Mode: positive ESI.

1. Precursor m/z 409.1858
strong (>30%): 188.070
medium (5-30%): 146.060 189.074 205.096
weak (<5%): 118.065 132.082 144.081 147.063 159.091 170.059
Composition C22H25N4O4+; not identified further. Class: Indoles and derivatives. Retention time: 64 s.
Peak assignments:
  m/z 146.060 C9H8NO+
  m/z 159.091 C10H11N2+
  m/z 188.070 C11H10NO2+
  m/z 205.096 C11H13N2O2+
Candidates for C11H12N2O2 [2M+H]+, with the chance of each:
  0.30 Tryptophan, NC(Cc1c[nH]c2ccccc12)C(=O)O
  0.70 none of these

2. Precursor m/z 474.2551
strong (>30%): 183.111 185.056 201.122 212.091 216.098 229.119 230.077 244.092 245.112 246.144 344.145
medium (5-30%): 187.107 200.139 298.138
Composition C20H36N5O8+; not identified further. Retention time: 173 s.
Peak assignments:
  m/z 185.056 C7H9N2O4+
  m/z 187.107 C8H15N2O3+
  m/z 200.139 C9H18N3O2+
  m/z 201.122 C9H17N2O3+
  m/z 216.098 C8H14N3O4+
  m/z 229.119 C10H17N2O4+
  m/z 230.077 C8H12N3O5+
  m/z 244.092 C9H14N3O5+
  m/z 245.112 C10H17N2O5+
  m/z 246.144 C10H20N3O4+
  m/z 298.138 C13H20N3O5+
  m/z 344.145 C14H22N3O7+

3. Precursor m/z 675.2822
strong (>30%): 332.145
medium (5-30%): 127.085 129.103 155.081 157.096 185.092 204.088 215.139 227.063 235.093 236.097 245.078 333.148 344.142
Ion C27H43N6O14+, likely [M+H]+ of C27H42N6O14; structure open. Class: Polypeptides. Retention time: 89 s.
Peak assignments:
  m/z 127.085 C6H11N2O+
  m/z 129.103 C6H13N2O+
  m/z 155.081 C7H11N2O2+
  m/z 157.096 C7H13N2O2+
  m/z 185.092 C8H13N2O3+
  m/z 204.088 C9H10N5O+
  m/z 215.139 C10H19N2O3+
  m/z 236.097 C6H14N5O5+

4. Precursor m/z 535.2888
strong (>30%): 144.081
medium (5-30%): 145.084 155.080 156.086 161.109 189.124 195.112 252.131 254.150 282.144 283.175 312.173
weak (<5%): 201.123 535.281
Unknown. Retention time: 83 s.

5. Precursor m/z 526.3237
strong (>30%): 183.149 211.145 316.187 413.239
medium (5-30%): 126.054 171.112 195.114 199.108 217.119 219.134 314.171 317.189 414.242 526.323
Ion C25H44N5O7+, likely [M+H]+ of C25H43N5O7; structure open. Retention time: 193 s.
Peak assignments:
  m/z 126.054 C6H8NO2+
  m/z 171.112 C8H15N2O2+
  m/z 183.149 C10H19N2O+
  m/z 195.114 C10H15N2O2+
  m/z 199.108 C9H15N2O3+
  m/z 211.145 C11H19N2O2+
  m/z 217.119 C9H17N2O4+
  m/z 219.134 C9H19N2O4+
  m/z 314.171 C14H24N3O5+
  m/z 316.187 C14H26N3O5+
  m/z 413.239 C19H33N4O6+
  m/z 526.323 C25H44N5O7+ (precursor)
Candidates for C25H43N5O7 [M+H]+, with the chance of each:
  0.06 CC(C)CC(N)C(=O)N1CCCC1C(=O)N1CCCC1C(=O)NC(C(=O)NC(C(=O)O)C(C)C)C(C)O (in silico)
  0.05 CCC(C)C(N)C(=O)N1CCCC1C(=O)N1CCCC1C(=O)NC(C(=O)NC(C(=O)O)C(C)C)C(C)O (in silico)
  0.89 none of these

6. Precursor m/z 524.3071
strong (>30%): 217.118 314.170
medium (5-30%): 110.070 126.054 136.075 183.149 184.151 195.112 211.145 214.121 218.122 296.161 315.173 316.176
Ion C25H42N5O7+, likely [M+H]+ of C25H41N5O7; structure open. Class: Polypeptides. Retention time: 163 s.
Peak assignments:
  m/z 126.054 C6H8NO2+
  m/z 136.075 C8H10NO+
  m/z 183.149 C10H19N2O+
  m/z 195.112 C10H15N2O2+
  m/z 211.145 C11H19N2O2+
  m/z 214.121 C14H16NO+
  m/z 217.118 C9H17N2O4+
  m/z 296.161 C14H22N3O4+
  m/z 314.170 C14H24N3O5+
Candidates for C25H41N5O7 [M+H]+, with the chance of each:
  0.10 CCC(C)C(NC(=O)C1CCCN1)C(=O)N1CCCC1C(=O)N1CCCC1C(=O)NC(C(=O)O)C(C)O (in silico)
  0.04 CC(C)CC(NC(=O)C1CCCN1)C(=O)N1CCCC1C(=O)N1CCCC1C(=O)NC(C(=O)O)C(C)O (in silico)
  0.86 none of these

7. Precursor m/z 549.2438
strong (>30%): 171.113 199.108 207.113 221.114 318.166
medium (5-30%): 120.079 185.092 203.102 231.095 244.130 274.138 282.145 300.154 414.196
No annotation. Retention time: 178 s.

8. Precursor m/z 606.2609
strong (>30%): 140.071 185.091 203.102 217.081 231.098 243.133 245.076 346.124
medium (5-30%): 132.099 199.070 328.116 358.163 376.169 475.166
Ion C24H40N5O13+, likely [M+H]+ of C24H39N5O13; structure open. Retention time: 146 s.
Peak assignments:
  m/z 140.071 C7H10NO2+
  m/z 185.091 C8H13N2O3+
  m/z 199.070 C8H11N2O4+
  m/z 203.102 C8H15N2O4+
  m/z 217.081 C8H13N2O5+
  m/z 231.098 C9H15N2O5+
  m/z 243.133 C11H19N2O4+
  m/z 245.076 C9H13N2O6+
  m/z 346.124 C13H20N3O8+
  m/z 358.163 C17H26O8+•
  m/z 475.166 C18H27N4O11+
Candidates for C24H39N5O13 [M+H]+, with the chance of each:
  0.06 CCC(C)C(NC(=O)C(CCC(=O)O)NC(=O)C(CC(=O)O)NC(=O)C(CCC(=O)O)NC(=O)C(N)C(C)O)C(=O)O (in silico)
  0.04 CC(C)CC(NC(=O)C(CCC(=O)O)NC(=O)C(CC(=O)O)NC(=O)C(CCC(=O)O)NC(=O)C(N)C(C)O)C(=O)O (in silico)
  0.90 none of these

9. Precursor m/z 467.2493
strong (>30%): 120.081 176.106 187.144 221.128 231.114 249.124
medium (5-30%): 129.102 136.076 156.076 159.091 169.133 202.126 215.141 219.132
Ion C22H35N4O7+, likely [M+H]+ of C22H34N4O7; structure open. Class: Polypeptides. Retention time: 205 s.
Peak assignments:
  m/z 120.081 C8H10N+
  m/z 129.102 C6H13N2O+
  m/z 136.076 C8H10NO+
  m/z 156.076 C6H10N3O2+
  m/z 159.091 C10H11N2+
  m/z 169.133 C9H17N2O+
  m/z 176.106 C11H14NO+
  m/z 187.144 C9H19N2O2+
  m/z 215.141 C13H17N3+•
  m/z 221.128 C12H17N2O2+
  m/z 231.114 C13H15N2O2+
  m/z 249.124 C13H17N2O3+
Candidates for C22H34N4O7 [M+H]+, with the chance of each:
  0.16 CC(C)CC(NC(=O)C(NC(=O)C(N)Cc1ccccc1)C(C)O)C(=O)NC(CO)C(=O)O (in silico)
  0.07 CCC(C)C(NC(=O)C(NC(=O)C(N)Cc1ccccc1)C(C)O)C(=O)NC(CO)C(=O)O (in silico)
  0.77 none of these

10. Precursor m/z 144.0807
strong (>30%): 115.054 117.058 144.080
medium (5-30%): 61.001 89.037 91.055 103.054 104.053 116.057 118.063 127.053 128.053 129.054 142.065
Composition C10H10N+; not identified further. Retention time: 73 s.
Peak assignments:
  m/z 91.055 C7H7+ (loss of C3H3N)
  m/z 103.054 C8H7+ (loss of C2H3N)
  m/z 115.054 C9H7+ (loss of CH3N)
  m/z 117.058 C8H7N+•
  m/z 144.080 C10H10N+ (precursor)

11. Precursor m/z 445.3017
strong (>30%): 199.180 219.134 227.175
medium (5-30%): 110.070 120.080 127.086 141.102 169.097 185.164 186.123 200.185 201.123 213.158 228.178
Ion C21H41N4O6+, likely [M+H]+ of C21H40N4O6; structure open. Retention time: 202 s.
Peak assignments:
  m/z 110.070 C5H8N3+
  m/z 120.080 C8H10N+
  m/z 127.086 C6H11N2O+
  m/z 141.102 C7H13N2O+
  m/z 169.097 C8H13N2O2+
  m/z 185.164 C10H21N2O+
  m/z 186.123 C8H16N3O2+
  m/z 199.180 C11H23N2O+
  m/z 201.123 C9H17N2O3+
  m/z 213.158 C11H21N2O2+
  m/z 219.134 C9H19N2O4+
  m/z 227.175 C12H23N2O2+

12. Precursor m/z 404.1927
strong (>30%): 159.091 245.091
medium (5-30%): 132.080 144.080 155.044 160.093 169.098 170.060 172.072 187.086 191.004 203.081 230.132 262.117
Ion C19H26N5O5+, likely [M+H]+ of C19H25N5O5; structure open. Retention time: 152 s.
Peak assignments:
  m/z 132.080 C9H10N+
  m/z 144.080 C10H10N+
  m/z 155.044 C6H7N2O3+
  m/z 159.091 C10H11N2+
  m/z 169.098 C8H13N2O2+
  m/z 170.060 C11H8NO+
  m/z 172.072 C6H10N3O3+
  m/z 187.086 C11H11N2O+
  m/z 203.081 C11H11N2O2+
  m/z 245.091 C13H13N2O3+
  m/z 262.117 C13H16N3O3+
Candidates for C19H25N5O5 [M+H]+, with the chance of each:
  0.22 CC(N)C(=O)NC(C)C(=O)NC(Cc1c[nH]c2ccccc12)C(=O)NCC(=O)O (in silico)
  0.78 none of these

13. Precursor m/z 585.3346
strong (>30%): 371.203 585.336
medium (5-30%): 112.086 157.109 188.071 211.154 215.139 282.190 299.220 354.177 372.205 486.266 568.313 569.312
Ion C25H45N8O8+, likely [M+H]+ of C25H44N8O8; structure open. Retention time: 56 s.
Peak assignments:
  m/z 112.086 C5H10N3+
  m/z 157.109 C6H13N4O+
  m/z 188.071 C11H10NO2+
  m/z 215.139 C10H19N2O3+
  m/z 354.177 C15H24N5O5+
  m/z 371.203 C15H27N6O5+
  m/z 486.266 C20H36N7O7+ (loss of C5H9NO)
  m/z 585.336 C25H45N8O8+ (precursor)
Candidates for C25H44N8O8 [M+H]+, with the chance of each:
  0.17 CC(C)C(NC(=O)C1CCCN1C(=O)C(CC(=O)O)NC(=O)C(NC(=O)C(N)CCCNC(=N)N)C(C)C)C(=O)O (in silico)
  0.83 none of these

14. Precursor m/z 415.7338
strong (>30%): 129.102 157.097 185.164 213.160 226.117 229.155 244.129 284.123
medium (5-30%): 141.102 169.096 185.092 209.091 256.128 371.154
Not annotated. Retention time: 109 s.

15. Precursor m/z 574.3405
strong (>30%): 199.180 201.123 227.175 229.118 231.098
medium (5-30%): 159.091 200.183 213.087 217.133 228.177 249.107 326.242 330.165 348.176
Ion C26H48N5O9+, likely [M+H]+ of C26H47N5O9; structure open. Class: Polypeptides. Retention time: 196 s.
Peak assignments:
  m/z 159.091 C10H11N2+
  m/z 199.180 C11H23N2O+
  m/z 201.123 C9H17N2O3+
  m/z 213.087 C9H13N2O4+
  m/z 217.133 C13H17N2O+
  m/z 227.175 C12H23N2O2+
  m/z 229.118 C10H17N2O4+
  m/z 231.098 C9H15N2O5+
  m/z 249.107 C9H17N2O6+
  m/z 326.242 C17H32N3O3+
  m/z 330.165 C14H24N3O6+
  m/z 348.176 C14H26N3O7+

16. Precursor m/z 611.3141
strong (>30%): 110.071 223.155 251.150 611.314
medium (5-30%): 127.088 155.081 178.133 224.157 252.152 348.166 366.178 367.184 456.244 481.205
Ion C26H43N8O9+, likely [M+H]+ of C26H42N8O9; structure open. Retention time: 149 s.
Peak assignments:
  m/z 110.071 C5H8N3+
  m/z 155.081 C7H11N2O2+
  m/z 178.133 C10H16N3+
  m/z 456.244 C20H34N5O7+
  m/z 611.314 C26H43N8O9+ (precursor)

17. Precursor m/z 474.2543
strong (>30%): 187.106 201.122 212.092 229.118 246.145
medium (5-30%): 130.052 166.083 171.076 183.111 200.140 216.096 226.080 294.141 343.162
Composition C20H36N5O8+; not identified further. Retention time: 136 s.
Peak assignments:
  m/z 130.052 C8H6N2+•
  m/z 171.076 C7H11N2O3+
  m/z 183.111 C7H13N5O+•
  m/z 201.122 C9H17N2O3+
  m/z 216.096 C8H14N3O4+
  m/z 229.118 C10H17N2O4+
  m/z 246.145 C10H20N3O4+
  m/z 294.141 C9H20N5O6+

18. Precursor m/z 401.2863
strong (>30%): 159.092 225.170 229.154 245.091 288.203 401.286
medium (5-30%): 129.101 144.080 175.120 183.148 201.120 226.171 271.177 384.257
Ion C18H37N6O4+, likely [M+H]+ of C18H36N6O4; structure open. Retention time: 141 s.
Peak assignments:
  m/z 129.101 C6H13N2O+
  m/z 144.080 C10H10N+
  m/z 159.092 C10H11N2+
  m/z 183.148 C10H19N2O+
  m/z 225.170 C11H21N4O+
  m/z 229.154 C11H21N2O3+
  m/z 288.203 C12H26N5O3+
  m/z 401.286 C18H37N6O4+ (precursor)

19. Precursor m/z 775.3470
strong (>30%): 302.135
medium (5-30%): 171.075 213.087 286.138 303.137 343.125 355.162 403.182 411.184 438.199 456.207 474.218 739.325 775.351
No annotation. Retention time: 171 s.

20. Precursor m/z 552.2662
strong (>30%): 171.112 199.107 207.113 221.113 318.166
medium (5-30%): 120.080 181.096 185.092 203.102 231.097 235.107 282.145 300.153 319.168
Ion C25H38N5O9+, likely [M+H]+ of C25H37N5O9; structure open. Class: Polypeptides. Retention time: 173 s.
Peak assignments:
  m/z 120.080 C8H10N+
  m/z 171.112 C8H15N2O2+
  m/z 181.096 C9H13N2O2+
  m/z 185.092 C8H13N2O3+
  m/z 199.107 C9H15N2O3+
  m/z 203.102 C8H15N2O4+
  m/z 207.113 C11H15N2O2+
  m/z 221.113 C8H17N2O5+
  m/z 231.097 C9H15N2O5+
  m/z 235.107 C12H15N2O3+
  m/z 282.145 C13H20N3O4+
  m/z 300.153 C13H22N3O5+
  m/z 318.166 C13H24N3O6+
Candidates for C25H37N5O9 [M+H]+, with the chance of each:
  0.19 CC(O)C(NC(=O)C(NC(=O)C1CCCN1C(=O)C(Cc1ccccc1)NC(=O)C(N)CO)C(C)O)C(=O)O (in silico)
  0.81 none of these

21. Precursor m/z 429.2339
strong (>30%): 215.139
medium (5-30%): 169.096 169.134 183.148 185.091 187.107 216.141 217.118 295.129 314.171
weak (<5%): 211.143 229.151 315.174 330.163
Ion C19H33N4O7+, likely [M+H]+ of C19H32N4O7; structure open. Retention time: 102 s.
Peak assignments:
  m/z 169.096 C8H13N2O2+
  m/z 169.134 C9H17N2O+
  m/z 183.148 C10H19N2O+
  m/z 185.091 C8H13N2O3+
  m/z 187.107 C8H15N2O3+
  m/z 211.143 C11H19N2O2+
  m/z 215.139 C10H19N2O3+
  m/z 217.118 C9H17N2O4+
  m/z 295.129 C14H19N2O5+
  m/z 314.171 C14H24N3O5+
  m/z 330.163 C14H24N3O6+ (loss of C5H9NO)
Candidates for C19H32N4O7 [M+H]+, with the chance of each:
  0.16 CC(C)C(N)C(=O)NC(CC(=O)O)C(=O)N1CCCC1C(=O)NC(C(=O)O)C(C)C (in silico)
  0.84 none of these

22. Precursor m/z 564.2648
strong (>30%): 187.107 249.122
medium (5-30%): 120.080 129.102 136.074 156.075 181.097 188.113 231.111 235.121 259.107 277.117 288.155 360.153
Ion C26H38N5O9+, likely [M+H]+ of C26H37N5O9; structure open. Class: Polypeptides. Retention time: 164 s.
Peak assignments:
  m/z 120.080 C8H10N+
  m/z 129.102 C6H13N2O+
  m/z 181.097 C9H13N2O2+
  m/z 187.107 C8H15N2O3+
  m/z 235.121 C16H15N2+
  m/z 259.107 C14H15N2O3+
  m/z 288.155 C12H22N3O5+
Candidates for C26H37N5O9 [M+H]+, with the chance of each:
  0.20 CC(NC(=O)C1CCCN1C(=O)C(NC(=O)C(Cc1ccccc1)NC(=O)C(N)CCC(=O)O)C(C)O)C(=O)O (in silico)
  0.80 none of these

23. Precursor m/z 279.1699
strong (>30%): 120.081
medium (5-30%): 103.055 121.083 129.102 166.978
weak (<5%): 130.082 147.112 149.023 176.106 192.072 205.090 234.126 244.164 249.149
Ion C15H23N2O3+, likely [M+H]+ of C15H22N2O3; structure open. Retention time: 183 s.
Peak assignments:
  m/z 103.055 C8H7+
  m/z 120.081 C8H10N+
  m/z 129.102 C6H13N2O+
  m/z 149.023 C8H5O3+

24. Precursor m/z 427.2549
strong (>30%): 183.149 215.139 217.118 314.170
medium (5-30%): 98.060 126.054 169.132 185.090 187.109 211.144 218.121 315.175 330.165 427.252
Ion C20H35N4O6+, likely [M+H]+ of C20H34N4O6; structure open. Retention time: 81 s.
Peak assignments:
  m/z 98.060 C5H8NO+
  m/z 183.149 C10H19N2O+
  m/z 185.090 C8H13N2O3+
  m/z 187.109 C8H15N2O3+
  m/z 211.144 C11H19N2O2+
  m/z 215.139 C10H19N2O3+
  m/z 217.118 C9H17N2O4+
  m/z 314.170 C14H24N3O5+
  m/z 330.165 C14H24N3O6+ (loss of C6H11N)
  m/z 427.252 C20H35N4O6+ (precursor)
Candidates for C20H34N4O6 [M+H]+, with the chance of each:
  0.10 CCC(C)C(N)C(=O)N1CCCC1C(=O)N1CCCC1C(=O)NC(C(=O)O)C(C)O (in silico)
  0.06 CC(C)CC(N)C(=O)N1CCCC1C(=O)N1CCCC1C(=O)NC(C(=O)O)C(C)O (in silico)
  0.84 none of these

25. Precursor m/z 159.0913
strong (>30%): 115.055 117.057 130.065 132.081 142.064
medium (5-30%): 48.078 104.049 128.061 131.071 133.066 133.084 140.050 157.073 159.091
Ion C10H11N2+, likely [M+H]+ of C10H10N2; structure open. Retention time: 54 s.
Peak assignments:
  m/z 104.049 C7H6N+ (loss of C3H5N)
  m/z 115.055 C9H7+ (loss of CH4N2)
  m/z 117.057 C8H7N+•
  m/z 130.065 C9H8N+ (loss of CH3N)
  m/z 132.081 C9H10N+ (loss of HCN)
  m/z 142.064 C10H8N+ (loss of NH3)
  m/z 159.091 C10H11N2+ (precursor)
Candidates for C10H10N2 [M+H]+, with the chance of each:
  0.39 1,2,3,4-tetrahydropyrrolo[2,3-b]indole, c1ccc2c3c([nH]c2c1)NCC3
  0.10 3-(aziridin-2-yl)-1H-indole, c1ccc2c(C3CN3)c[nH]c2c1
  0.06 2-(1H-indol-3-yl)ethanimine, N=CCc1c[nH]c2ccccc12
  0.45 none of these

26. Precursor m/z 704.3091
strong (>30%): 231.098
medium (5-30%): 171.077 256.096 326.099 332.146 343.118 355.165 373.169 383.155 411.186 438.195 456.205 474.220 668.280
No confident match or formula. Retention time: 133 s.

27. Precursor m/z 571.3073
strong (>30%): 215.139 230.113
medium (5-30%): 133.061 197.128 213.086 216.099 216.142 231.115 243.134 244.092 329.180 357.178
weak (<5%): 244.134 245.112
Ion C25H43N6O9+, likely [M+H]+ of C25H42N6O9; structure open. Class: Polypeptides. Retention time: 154 s.
Peak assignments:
  m/z 133.061 C4H9N2O3+
  m/z 197.128 C10H17N2O2+
  m/z 213.086 C9H13N2O4+
  m/z 215.139 C10H19N2O3+
  m/z 230.113 C9H16N3O4+
  m/z 244.092 C9H14N3O5+
Candidates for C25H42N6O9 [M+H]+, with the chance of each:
  0.49 CCC(C)C(NC(=O)C(N)CCC(=O)O)C(=O)NC(C(=O)N1CCCC1C(=O)NC(CC(N)=O)C(=O)O)C(C)C
  0.51 none of these

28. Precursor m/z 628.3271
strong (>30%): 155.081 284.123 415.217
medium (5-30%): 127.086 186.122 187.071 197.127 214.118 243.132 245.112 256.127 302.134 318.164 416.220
Ion C27H46N7O10+, likely [M+H]+ of C27H45N7O10; structure open. Retention time: 197 s.
Peak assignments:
  m/z 127.086 C6H11N2O+
  m/z 155.081 C7H11N2O2+
  m/z 186.122 C8H16N3O2+
  m/z 187.071 C7H11N2O4+
  m/z 214.118 C9H16N3O3+
  m/z 415.217 C18H31N4O7+
Candidates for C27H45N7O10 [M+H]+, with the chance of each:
  0.08 CCC(C)C(NC(=O)C(CCC(=O)O)NC(=O)CNC(=O)C1CCCN1C(=O)C(NC(=O)C(N)CC(N)=O)C(C)C)C(=O)O (in silico)
  0.03 CC(C)CC(NC(=O)C(CCC(=O)O)NC(=O)CNC(=O)C1CCCN1C(=O)C(NC(=O)C(N)CC(N)=O)C(C)C)C(=O)O (in silico)
  0.89 none of these

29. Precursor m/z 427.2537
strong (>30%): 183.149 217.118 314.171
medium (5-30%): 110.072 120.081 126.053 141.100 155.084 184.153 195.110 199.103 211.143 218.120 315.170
Ion C20H35N4O6+, likely [M+H]+ of C20H34N4O6; structure open. Retention time: 49 s.
Peak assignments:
  m/z 110.072 C5H8N3+
  m/z 120.081 C8H10N+
  m/z 126.053 C4H6N4O+•
  m/z 155.084 C12H11+
  m/z 183.149 C10H19N2O+
  m/z 199.103 C4H15N4O5+
  m/z 211.143 C11H19N2O2+
  m/z 217.118 C9H17N2O4+
  m/z 314.171 C14H24N3O5+
  m/z 315.170 C18H23N2O3+
Candidates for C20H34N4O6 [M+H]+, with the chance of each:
  0.08 CCC(C)C(N)C(=O)N1CCCC1C(=O)N1CCCC1C(=O)NC(C(=O)O)C(C)O (in silico)
  0.05 CC(C)CC(N)C(=O)N1CCCC1C(=O)N1CCCC1C(=O)NC(C(=O)O)C(C)O (in silico)
  0.87 none of these

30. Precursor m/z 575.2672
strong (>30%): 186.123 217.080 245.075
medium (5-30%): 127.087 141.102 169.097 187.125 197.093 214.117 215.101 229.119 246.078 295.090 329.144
Unassigned. Retention time: 110 s.

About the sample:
Listed for the study as a whole: Homo sapiens, Rattus norvegicus
Acquired on: maXis
Preparation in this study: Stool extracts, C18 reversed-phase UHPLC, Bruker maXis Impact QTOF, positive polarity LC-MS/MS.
Sample metadata: method: C18 RP-UHPLC, positive mode, Bruker maXis Impact; material: stool
Study: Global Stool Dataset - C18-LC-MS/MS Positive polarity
Tags: Stool
Accession: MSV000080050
